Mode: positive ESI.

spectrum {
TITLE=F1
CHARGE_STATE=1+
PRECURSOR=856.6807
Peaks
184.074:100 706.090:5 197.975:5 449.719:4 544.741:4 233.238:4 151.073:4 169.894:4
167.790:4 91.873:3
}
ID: Ion formula C49H95NO8P+; adduct and structure open. Likely class: Glycerophospholipids.
Peak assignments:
- 184.074 = C5H15NO4P+

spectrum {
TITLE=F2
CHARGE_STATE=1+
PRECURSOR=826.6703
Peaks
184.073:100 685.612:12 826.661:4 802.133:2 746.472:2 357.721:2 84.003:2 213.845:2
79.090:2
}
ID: [M+H]+ of PC O-40:3, C48H92NO7P (rule-based lipid annotation).
Peak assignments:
- 184.073 = C5H15NO4P+
- 685.612 = C45H81O4+
- 826.661 = precursor

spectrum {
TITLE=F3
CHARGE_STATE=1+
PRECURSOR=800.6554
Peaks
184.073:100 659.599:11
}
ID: ether phosphatidylcholine; PC O-38:2; C46H90NO7P; [M+H]+. Sum composition; the individual chains are not resolved.
Peak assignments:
- 184.073 = C5H15NO4P+
- 659.599 = C43H79O4+

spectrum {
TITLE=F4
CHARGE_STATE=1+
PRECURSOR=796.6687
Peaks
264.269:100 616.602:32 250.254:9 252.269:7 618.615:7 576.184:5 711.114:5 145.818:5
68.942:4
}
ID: Head-group and chain ions give hexosylceramide: HexCer 18:1;O2/23:1, C47H89NO8, [M+H]+. Double-bond positions are not determined.
Peak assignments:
- 250.254 = C17H32N+
- 252.269 = C17H34N+
- 264.269 = C18H34N+
- 616.602 = C41H78NO2+

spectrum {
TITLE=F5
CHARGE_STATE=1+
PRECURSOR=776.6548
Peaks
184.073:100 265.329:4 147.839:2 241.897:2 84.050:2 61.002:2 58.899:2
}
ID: Lipid: PC O-36:0 (C44H90NO7P, [M+H]+).
Peak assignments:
- 184.073 = C5H15NO4P+

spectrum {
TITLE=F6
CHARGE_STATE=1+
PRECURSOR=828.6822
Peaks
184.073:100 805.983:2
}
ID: [M+H]+ of PC O-40:2, C48H94NO7P (rule-based lipid annotation).
Peak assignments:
- 184.073 = C5H15NO4P+

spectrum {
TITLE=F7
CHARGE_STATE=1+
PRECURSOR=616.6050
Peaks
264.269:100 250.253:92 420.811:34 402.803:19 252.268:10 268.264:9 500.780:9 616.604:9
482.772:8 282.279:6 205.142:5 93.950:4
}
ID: [M+H-H2O]+ of Cer 41:2;O2, C41H79NO3 (rule-based lipid annotation).
Peak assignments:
- 250.253 = C17H32N+
- 252.268 = C17H34N+
- 264.269 = C18H34N+
- 268.264 = C17H34NO+
- 282.279 = C18H36NO+
- 616.604 = precursor

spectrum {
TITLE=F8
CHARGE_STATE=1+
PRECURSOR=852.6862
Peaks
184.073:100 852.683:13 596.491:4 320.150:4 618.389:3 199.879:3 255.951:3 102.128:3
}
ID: ether phosphatidylcholine; PC O-42:4; C50H94NO7P; [M+H]+.
Peak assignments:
- 184.073 = C5H15NO4P+
- 852.683 = precursor

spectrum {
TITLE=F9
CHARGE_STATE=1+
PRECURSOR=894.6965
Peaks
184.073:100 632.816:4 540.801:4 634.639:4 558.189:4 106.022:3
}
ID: PC 44:4, C52H96NO8P, [M+H]+; phosphatidylcholine by its class-specific fragments. Sum composition; the individual chains are not resolved.
Peak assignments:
- 184.073 = C5H15NO4P+

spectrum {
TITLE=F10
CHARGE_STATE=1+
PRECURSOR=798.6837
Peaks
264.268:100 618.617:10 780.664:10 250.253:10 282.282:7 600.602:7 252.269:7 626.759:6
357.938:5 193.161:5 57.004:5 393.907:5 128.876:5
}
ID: Lipid: HexCer 18:1;O2/23:0 (C47H91NO8, [M+H]+).
Peak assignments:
- 250.253 = C17H32N+
- 252.269 = C17H34N+
- 264.268 = C18H34N+
- 618.617 = C41H80NO2+

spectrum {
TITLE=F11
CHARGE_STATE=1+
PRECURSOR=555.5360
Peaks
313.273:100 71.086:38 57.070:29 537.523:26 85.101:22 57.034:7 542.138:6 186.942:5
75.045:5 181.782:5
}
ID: Ion formula C35H71O4+; adduct and structure open. Likely class: Glycerolipids.
Peak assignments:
- 57.034 = C3H5O+
- 57.070 = C4H9+
- 71.086 = C5H11+
- 75.045 = C3H7O2+
- 85.101 = C6H13+
- 313.273 = C19H37O3+
- 537.523 = C35H69O3+ loss of H2O

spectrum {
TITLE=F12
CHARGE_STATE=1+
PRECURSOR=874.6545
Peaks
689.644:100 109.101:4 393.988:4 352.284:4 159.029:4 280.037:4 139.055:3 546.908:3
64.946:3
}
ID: Fragments are those of a phosphatidylserine. Mass fits PS 42:1, C48H92NO10P, as [M+H]+. Only the total of carbons and double bonds is known.
Peak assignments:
- 689.644 = C45H85O4+

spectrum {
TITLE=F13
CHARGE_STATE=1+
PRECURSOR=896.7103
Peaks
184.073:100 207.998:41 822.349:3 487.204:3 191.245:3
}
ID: Lipid: PC 44:3 (C52H98NO8P, [M+H]+). Only the total of carbons and double bonds is known.
Peak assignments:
- 184.073 = C5H15NO4P+

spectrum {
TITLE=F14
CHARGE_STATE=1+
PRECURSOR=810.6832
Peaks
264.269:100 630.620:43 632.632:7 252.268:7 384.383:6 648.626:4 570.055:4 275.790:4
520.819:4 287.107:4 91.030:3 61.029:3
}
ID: Lipid: HexCer 18:1;O2/24:1 (C48H91NO8, [M+H]+).
Peak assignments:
- 252.268 = C17H34N+
- 264.269 = C18H34N+
- 384.383 = C24H50NO2+
- 630.620 = C42H80NO2+
- 632.632 = C42H82NO2+

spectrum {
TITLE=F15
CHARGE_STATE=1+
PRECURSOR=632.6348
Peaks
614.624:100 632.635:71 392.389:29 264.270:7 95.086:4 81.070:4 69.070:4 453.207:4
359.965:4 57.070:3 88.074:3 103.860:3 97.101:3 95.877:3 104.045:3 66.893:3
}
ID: Ion formula C42H82NO2+; adduct and structure open.
Peak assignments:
- 95.086 = C7H11+
- 264.270 = C18H34N+
- 392.389 = C26H50NO+
- 614.624 = C42H80NO+ loss of H2O
- 632.635 = precursor

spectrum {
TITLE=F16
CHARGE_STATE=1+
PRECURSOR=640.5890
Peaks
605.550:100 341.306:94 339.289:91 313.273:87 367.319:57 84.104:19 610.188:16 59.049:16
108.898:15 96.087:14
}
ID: Level 3: DG 36:1 | C39H74O5 | [M+NH4]+.
Peak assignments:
- 59.049 = C3H7O+
- 313.273 = C19H37O3+
- 339.289 = C21H39O3+
- 341.306 = C21H41O3+
- 605.550 = C39H73O4+ loss of H2O + NH3

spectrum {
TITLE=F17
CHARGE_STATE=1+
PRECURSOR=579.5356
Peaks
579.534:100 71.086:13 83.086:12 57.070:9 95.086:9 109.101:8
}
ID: Ion formula probably C37H71O4+.
Peak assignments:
- 57.070 = C4H9+
- 71.086 = C5H11+
- 83.086 = C6H11+
- 95.086 = C7H11+
- 109.101 = C8H13+
- 579.534 = precursor

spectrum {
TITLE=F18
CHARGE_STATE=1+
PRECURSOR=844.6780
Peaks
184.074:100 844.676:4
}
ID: Likely formula C48H94NO8P ([M+H]+, ion C48H95NO8P+). Likely class: Glycerophospholipids.
Peak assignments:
- 184.074 = C5H15NO4P+
- 844.676 = precursor

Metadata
Source: Homo sapiens
Acquired on: Thermo Q Exactive Orbitrap
Preparation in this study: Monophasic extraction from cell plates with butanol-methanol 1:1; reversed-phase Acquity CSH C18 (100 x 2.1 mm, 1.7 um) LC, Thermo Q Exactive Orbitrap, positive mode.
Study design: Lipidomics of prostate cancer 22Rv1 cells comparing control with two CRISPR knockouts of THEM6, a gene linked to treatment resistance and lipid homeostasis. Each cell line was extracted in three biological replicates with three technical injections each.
This injection: extract: butanol-methanol 1:1; material: prostate cancer cells; genotype: wild type control; strain: 22Rv1
Project: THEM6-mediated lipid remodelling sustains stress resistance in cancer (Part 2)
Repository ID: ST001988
